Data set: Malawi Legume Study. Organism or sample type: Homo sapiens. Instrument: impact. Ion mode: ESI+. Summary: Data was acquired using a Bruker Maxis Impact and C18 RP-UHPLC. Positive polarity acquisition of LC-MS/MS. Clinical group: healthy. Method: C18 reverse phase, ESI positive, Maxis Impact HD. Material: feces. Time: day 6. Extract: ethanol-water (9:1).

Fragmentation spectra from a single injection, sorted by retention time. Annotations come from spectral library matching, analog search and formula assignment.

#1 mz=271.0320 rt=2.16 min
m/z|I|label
156.0124|100|C6H6NO2S+
271.0316|58|precursor
92.0488|20|C6H6N+
108.0457|19|
269.1735|11|
116.0256|9|
158.0063|7|
233.1623|6|
157.0100|6|
241.0353|5|
105.0350|5|
109.0450|5|
173.1398|5|
84.0486|5|
197.1308|4|
266.0406|4|
242.0292|4|
244.1500|4|
Call: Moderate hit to sulfamethizole, n1nc(NS(=O)(=O)c2ccc(N)cc2)sc1C; C9H10N4O2S2 as [M+H]+. The formula is firmer than the structure.

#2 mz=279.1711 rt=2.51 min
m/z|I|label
120.0803|100|C8H10N+
279.1709|27|precursor
121.0853|16|
180.0199|8|
215.0272|6|
177.0168|6|
137.0593|5|C8H9O2+
222.0350|5|
179.9988|5|
141.1074|5|
172.0631|5|
115.0832|4|
84.0438|4|
204.9400|4|
204.0240|4|
201.1158|4|
205.9922|4|
225.1134|4|
Call: C15H23N2O3+; most likely C15H22N2O3 as [M+H]+. No structure assigned. Likely class: Carboxylic acids and derivatives. Confidence 0.94.

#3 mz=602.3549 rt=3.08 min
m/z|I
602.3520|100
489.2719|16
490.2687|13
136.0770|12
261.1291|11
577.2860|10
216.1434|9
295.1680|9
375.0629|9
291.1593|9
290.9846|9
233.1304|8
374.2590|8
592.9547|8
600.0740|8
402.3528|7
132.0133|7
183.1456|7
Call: No confident match or formula.

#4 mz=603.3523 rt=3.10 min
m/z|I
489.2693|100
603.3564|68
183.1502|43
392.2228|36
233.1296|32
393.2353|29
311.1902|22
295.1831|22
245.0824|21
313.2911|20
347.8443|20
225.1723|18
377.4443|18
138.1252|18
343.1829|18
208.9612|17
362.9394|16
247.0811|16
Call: Unassigned.

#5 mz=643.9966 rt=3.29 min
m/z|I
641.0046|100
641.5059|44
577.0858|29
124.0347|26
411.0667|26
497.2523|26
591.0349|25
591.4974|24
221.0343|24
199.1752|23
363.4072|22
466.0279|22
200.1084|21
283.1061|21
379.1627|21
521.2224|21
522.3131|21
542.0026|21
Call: No annotation.

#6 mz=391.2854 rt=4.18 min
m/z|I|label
373.2753|100|C24H37O3+ loss of H2O
355.2632|70|C24H35O2+ loss of 2 H2O
356.2656|24|
391.2852|11|precursor
157.0983|11|
374.2904|10|
243.1714|9|
357.2281|9|
337.2776|9|
235.1720|8|
337.2490|8|
389.2451|8|
133.1013|8|C10H13+
229.9263|8|
199.1505|8|
389.1959|8|
319.2407|7|C24H31+ loss of H8O4
147.0787|7|
Call: Composition C24H39O4+; not identified further. Likely class: Steroids and steroid derivatives. Confidence 1.00.

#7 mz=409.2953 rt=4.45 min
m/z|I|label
355.2643|100|C24H35O2+ loss of 3 H2O
373.2724|42|C24H37O3+ loss of 2 H2O
356.2679|14|
159.1194|13|
213.1672|11|
185.1386|9|
374.2845|8|
391.2780|7|
355.2276|7|
256.1812|7|
147.1138|7|
337.2318|6|
239.1766|6|
117.0700|6|C9H9+
145.0993|6|
357.2733|6|
105.0711|6|C8H9+
157.1017|6|C12H13+
Call: Composition C24H41O5+; not identified further. Confidence 1.00.

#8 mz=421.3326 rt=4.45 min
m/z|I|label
385.3119|100|C26H41O2+ loss of 2 H2O
403.3204|44|C26H43O3+ loss of H2O
386.3146|26|
171.1171|24|C13H15+
129.0960|23|
367.3078|15|
404.3238|13|
253.1899|13|
185.1331|10|C14H17+
147.1181|10|
323.2716|9|C24H35+ loss of C2H10O4
119.0840|9|
385.2041|9|
269.2325|8|
385.2686|8|
97.0441|7|
303.2278|7|
227.1784|7|C17H23+
Call: Composition C26H45O4+; not identified further. Confidence 0.95.
Ranked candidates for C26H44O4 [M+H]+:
  COC(=O)CCC(C)C1CCC2C3C(CCC12C)C1(C)CCC(O)CC1CC3(C)O (0.14)
  CCOC(=O)CCC(C)C1CCC2C3C(O)CC4CC(O)CCC4(C)C3CCC12C (0.10)
  CCC1(O)CC2CC(O)CCC2(C)C2CCC3(C)C(C(C)CCC(=O)O)CCC3C21 (0.05)
  not listed (0.71)

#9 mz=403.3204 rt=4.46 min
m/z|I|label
385.3092|100|C26H41O2+ loss of H2O
403.3214|42|precursor
386.3167|20|
253.1916|14|
367.2955|13|
129.0917|12|C7H13O2+
143.0870|11|
213.1633|10|C16H21+
257.1882|9|C18H25O+
145.1008|9|C11H13+
349.2906|8|C26H37+ loss of 3 H2O
135.1131|8|
255.2135|8|
169.1094|7|
323.2719|7|C24H35+ loss of C2H8O3
159.1155|7|C12H15+
121.0992|6|
199.1480|6|C15H19+
Call: Composition C26H43O3+; not identified further. Likely class: Steroids and steroid derivatives. Confidence 1.00.

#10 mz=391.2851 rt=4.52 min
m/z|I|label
355.2644|100|C24H35O2+ loss of 2 H2O
373.2705|92|C24H37O3+ loss of H2O
374.2777|30|
371.2592|29|
207.1386|23|C13H19O2+
161.1301|17|
147.1169|16|C11H15+
199.1498|14|
145.1059|14|
119.0849|14|C9H11+
159.1184|13|
353.2505|12|
247.1723|12|
211.1487|12|C16H19+
356.2685|12|
337.2544|11|C24H33O+ loss of 3 H2O
261.1879|11|
169.1015|10|C13H13+
Call: Composition C24H39O4+; not identified further. Confidence 1.00.

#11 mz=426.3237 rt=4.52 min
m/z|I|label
355.2644|100|C24H35O2+ loss of H9NO3
373.2734|67|C24H37O3+ loss of 2 H2O + NH3
356.2684|25|
374.2765|20|
426.3226|13|precursor
227.1771|9|
419.2640|8|
213.1667|8|
337.2543|7|C24H33O+ loss of H11NO4
161.1314|7|C12H17+
199.1472|7|C15H19+
259.1625|6|
173.1339|6|
133.1020|6|C10H13+
159.1193|6|
107.0850|5|C8H11+
247.1684|5|
105.0712|4|
Call: C24H40O5, [M+NH4]+: cholic acid or an isomer (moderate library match). CC(CCC(=O)O)C1CCC2C3C(O)CC4CC(O)CCC4(C)C3CC(O)C12C

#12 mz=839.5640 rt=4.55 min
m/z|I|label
431.2776|100|
432.2814|25|
839.5646|22|precursor
355.2644|12|C24H35O2+
356.2672|9|
449.2864|7|
373.2762|6|C24H37O3+
374.2787|4|
426.3212|4|
433.2850|3|
632.9158|3|
427.3272|3|
632.4134|3|
465.2525|2|
818.5899|2|
357.2693|2|
450.2911|2|
633.4174|2|
Call: Composition C48H80NaO10+; not identified further. Confidence 1.00.

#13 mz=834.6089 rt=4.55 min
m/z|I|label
431.2778|100|C26H39O5+
355.2641|92|C24H35O2+
373.2745|53|C24H37O3+
426.3224|48|C24H44NO5+
356.2662|24|
817.5828|21|C48H81O10+ loss of NH3
427.3238|13|
432.2802|13|
818.5881|13|
374.2775|12|
449.2881|8|C26H41O6+
632.4163|7|C36H58NO8+
465.2533|7|
632.9139|5|
819.5948|4|
357.2710|4|
391.2830|4|
337.2553|4|
Call: Composition C48H84NO10+; not identified further. Confidence 0.97.

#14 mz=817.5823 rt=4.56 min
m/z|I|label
355.2638|100|C24H35O2+
373.2737|67|C24H37O3+
356.2678|29|
817.5829|24|precursor
374.2782|17|
799.5748|7|C48H79O9+ loss of H2O
391.2846|5|C24H39O4+
337.2540|5|C24H33O+
357.2708|5|
800.5804|4|
213.1648|4|
245.1539|3|
273.1869|3|
247.1701|3|
375.2803|3|
199.1498|2|
227.1820|2|
781.5663|2|
Call: Composition C48H81O10+; not identified further. Confidence 1.00.

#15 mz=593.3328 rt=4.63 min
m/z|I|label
303.1711|100|C17H23N2O3+
343.1653|59|C19H23N2O4+
180.1010|58|C10H14NO2+
593.3341|42|precursor
591.3121|40|
468.2487|29|
304.1757|29|
384.1547|23|C20H22N3O5+
203.0809|22|C11H11N2O2+
344.1712|14|
146.0628|14|
573.2721|11|
327.1387|11|C23H19O2+
208.1355|10|
181.1097|9|
164.0675|9|
327.2050|9|
469.2660|7|C27H37N2O5+
Call: C33H45N4O6+; most likely C33H44N4O6 as [M+H]+. No structure assigned. Likely class: Tetrapyrroles and derivatives. Confidence 0.93.
Ranked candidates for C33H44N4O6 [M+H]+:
  Urobilinogen, CCC1=C(C)C(Cc2[nH]c(Cc3[nH]c(CC4NC(=O)C(C)=C4CC)c(C)c3CCC(=O)O)c(CCC(=O)O)c2C)NC1=O (0.47)
  CCC1=C(C)C(Cc2[nH]c(Cc3[nH]c(CC4NC(=O)C(CC)=C4C)c(C)c3CCC(=O)O)c(CCC(=O)O)c2C)NC1=O (0.14)
  not listed (0.39)

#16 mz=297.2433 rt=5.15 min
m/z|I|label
279.2314|100|C18H31O2+ loss of H2O
280.2621|70|
297.2433|48|precursor
280.2386|44|
261.2195|24|C18H29O+ loss of 2 H2O
139.1109|13|C9H15O+
121.1027|12|
123.1153|12|C9H15+
243.2090|11|C18H27+ loss of 3 H2O
81.0695|10|C6H9+
95.0849|10|C7H11+
109.0972|10|
203.1271|10|
279.1976|8|
83.0494|8|C5H7O+
133.1013|8|C10H13+
149.1323|8|C11H17+
125.0963|8|C8H13O+
Call: Composition C18H33O3+; not identified further. Confidence 1.00.

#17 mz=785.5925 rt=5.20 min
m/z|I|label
357.2794|100|C24H37O2+
358.2827|27|
375.2899|15|C24H39O3+
376.2931|4|
161.1330|3|
215.1798|3|
275.2014|3|
195.1383|3|
359.2864|3|
339.2693|3|
175.1489|3|
201.1640|2|
785.5936|2|precursor
247.1696|2|
135.1170|2|
149.1329|2|
221.1539|2|
147.1167|2|
Call: Composition C48H81O8+; not identified further. Likely class: Steroids and steroid derivatives. Confidence 1.00.

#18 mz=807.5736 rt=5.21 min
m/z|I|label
415.2827|100|
357.2791|40|C24H37O2+
433.2928|30|
416.2862|28|
449.2585|16|
358.2833|10|
450.2606|7|
431.2488|7|
805.5286|6|
807.5775|6|precursor
434.2987|6|
467.2648|4|
413.2379|4|
417.2890|3|
359.2857|3|
787.5115|2|
432.2579|2|
456.3104|2|
Call: Composition C48H80NaO8+; not identified further. Confidence 1.00.

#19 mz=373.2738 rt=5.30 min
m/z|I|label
355.2640|100|C24H35O2+ loss of H2O
373.2716|49|precursor
337.2507|39|C24H33O+ loss of 2 H2O
357.2775|37|
356.2614|22|
349.0058|19|
371.2997|13|
338.2517|12|
243.1734|11|C17H23O+
229.1592|10|C16H21O+
358.2815|8|
213.1713|8|
159.1169|8|C12H15+
135.1195|7|
348.0026|7|
81.0689|7|C6H9+
309.2285|7|
161.1341|6|
Call: Composition C24H37O3+; not identified further. Confidence 0.98.

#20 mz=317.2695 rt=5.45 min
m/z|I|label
299.2589|100|C18H35O3+ loss of H2O
281.2468|90|C18H33O2+ loss of 2 H2O
137.1324|56|C10H17+
97.1008|52|C7H13+
141.1283|48|C9H17O+
133.1017|46|C10H13+
83.0847|35|C6H11+
81.0703|33|C6H9+
263.2374|33|C18H31O+ loss of 3 H2O
111.1166|32|C8H15+
155.1441|31|C10H19O+
109.1012|26|C8H13+
123.1171|25|C9H15+
95.0823|25|
300.2612|24|
253.2490|24|
197.1576|23|
282.2503|23|
Call: Composition C18H37O4+; not identified further. Confidence 1.00.

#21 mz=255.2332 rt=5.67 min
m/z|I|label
219.2120|100|C16H27+ loss of 2 H2O
237.2206|38|C16H29O+ loss of H2O
121.1042|33|
107.0864|32|C8H11+
139.1119|21|C9H15O+
163.1481|17|
220.2130|17|
167.1419|16|C11H19O+ loss of C5H12O
171.1358|15|
95.0647|14|
127.1545|14|
238.2206|14|
125.1325|14|C9H17+
95.0748|13|
157.1697|13|
93.0698|13|C7H9+
149.0688|12|
111.1158|11|C8H15+
Call: Composition C16H31O2+; not identified further. Confidence 0.99.

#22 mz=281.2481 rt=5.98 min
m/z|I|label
263.2377|100|C18H31O+ loss of H2O
97.1009|75|C7H13+
245.2263|61|C18H29+ loss of 2 H2O
83.0849|57|C6H11+
111.1165|49|C8H15+
109.1010|25|C8H13+
179.1437|23|C12H19O+
264.2416|22|
95.0847|22|C7H11+
125.1325|21|C9H17+
165.1284|20|C11H17O+
193.1592|18|C13H21O+ loss of C5H12O
161.1333|18|
133.1011|18|C10H13+
281.2469|17|precursor
81.0682|17|
149.1341|17|
123.1157|16|C9H15+
Call: Composition C18H33O2+; not identified further. Confidence 1.00.

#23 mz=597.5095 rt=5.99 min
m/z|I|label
281.2482|100|C18H33O2+
263.2375|93|C18H31O+
245.2278|23|C18H29+
111.1158|15|C8H15+
282.2520|14|
83.0849|13|C6H11+
264.2440|13|
139.1485|10|C10H19+
97.1007|10|C7H13+
179.1444|8|C12H19O+
199.1712|8|
169.1230|7|C10H17O2+
197.1520|7|C12H21O2+
175.1487|7|C13H19+
193.1589|7|C13H21O+
109.1011|7|C8H13+
161.1343|7|
133.1019|6|C10H13+
Call: Composition C36H69O6+; not identified further. Confidence 0.99.

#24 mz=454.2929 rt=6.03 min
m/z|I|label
313.2733|100|C19H37O3+
454.2942|58|precursor
436.2864|29|
314.2772|23|
282.2816|7|
216.0694|6|
355.2074|6|
140.0670|5|
165.0103|5|
437.2858|5|
417.3743|5|
313.1607|4|
315.2812|4|
393.2349|4|
421.4868|4|
437.3410|4|
206.9585|4|
395.1767|4|
Call: Lipid: LPE 16:0 (C21H44NO7P, [M+H]+).

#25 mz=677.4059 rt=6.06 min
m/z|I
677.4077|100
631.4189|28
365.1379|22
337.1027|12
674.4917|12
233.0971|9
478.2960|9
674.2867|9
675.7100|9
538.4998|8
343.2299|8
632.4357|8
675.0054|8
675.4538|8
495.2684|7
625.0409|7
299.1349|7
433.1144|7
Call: Unassigned.

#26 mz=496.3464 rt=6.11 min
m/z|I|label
184.0722|100|C5H15NO4P+
496.3411|68|precursor
104.1068|29|C5H14NO+
124.9969|20|
86.0972|10|C5H12N+
343.1905|7|C14H32O7P+
313.2721|7|C19H37O3+
478.3318|6|C24H49NO6P+ loss of H2O
79.0538|5|C6H7+
105.1133|5|
437.2057|4|
123.1179|4|C9H15+
275.1508|4|
185.0789|4|
190.0549|4|
453.2706|4|
494.3910|4|
137.0654|3|
Call: Composition C24H51NO7P+; not identified further. Confidence 0.99.

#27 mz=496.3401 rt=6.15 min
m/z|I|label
496.3396|100|precursor
184.0735|54|C5H15NO4P+
104.1062|22|C5H14NO+
125.0003|5|C2H6O4P+
478.3293|4|C24H49NO6P+ loss of H2O
185.0768|4|
313.2774|3|
479.3371|3|
258.1118|2|
105.1075|1|
419.2670|1|
166.0639|1|
86.0940|1|
480.3042|1|
446.7932|1|
88.0386|1|
280.7643|1|
449.4339|1|
Call: Level 3: LPC 16:0 | C24H50NO7P | [M+H]+.

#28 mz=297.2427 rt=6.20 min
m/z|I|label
279.2299|100|C18H31O2+ loss of H2O
99.0791|66|C6H11O+
280.2408|35|
297.2453|26|precursor
147.1207|16|
183.1348|10|
201.1677|10|
261.2180|10|
83.0836|9|
119.0854|9|C9H11+
93.0690|9|C7H9+
286.1569|9|
112.9346|8|
243.2131|8|
186.2272|7|
133.1095|7|
137.1304|7|
181.1472|7|
Call: Composition C18H33O3+; not identified further. Likely class: Fatty Acyls. Confidence 1.00.

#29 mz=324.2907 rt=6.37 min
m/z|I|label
324.2905|100|precursor
307.2654|7|C20H35O2+ loss of NH3
81.0695|5|C6H9+
306.2787|5|C20H36NO+ loss of H2O
95.0841|5|C7H11+
263.2367|4|C18H31O+ loss of C2H7NO
245.2285|3|
265.2532|3|C18H33O+ loss of C2H5NO
283.2627|3|C18H35O2+ loss of C2H3N
123.1170|2|C9H15+
109.1006|2|C8H13+
133.1008|2|C10H13+
83.0851|2|C6H11+
308.2697|2|
135.1155|1|C10H15+
121.0990|1|
79.0545|1|C6H7+
147.1155|1|C11H15+
Call: Composition C20H38NO2+; not identified further. Confidence 1.00.
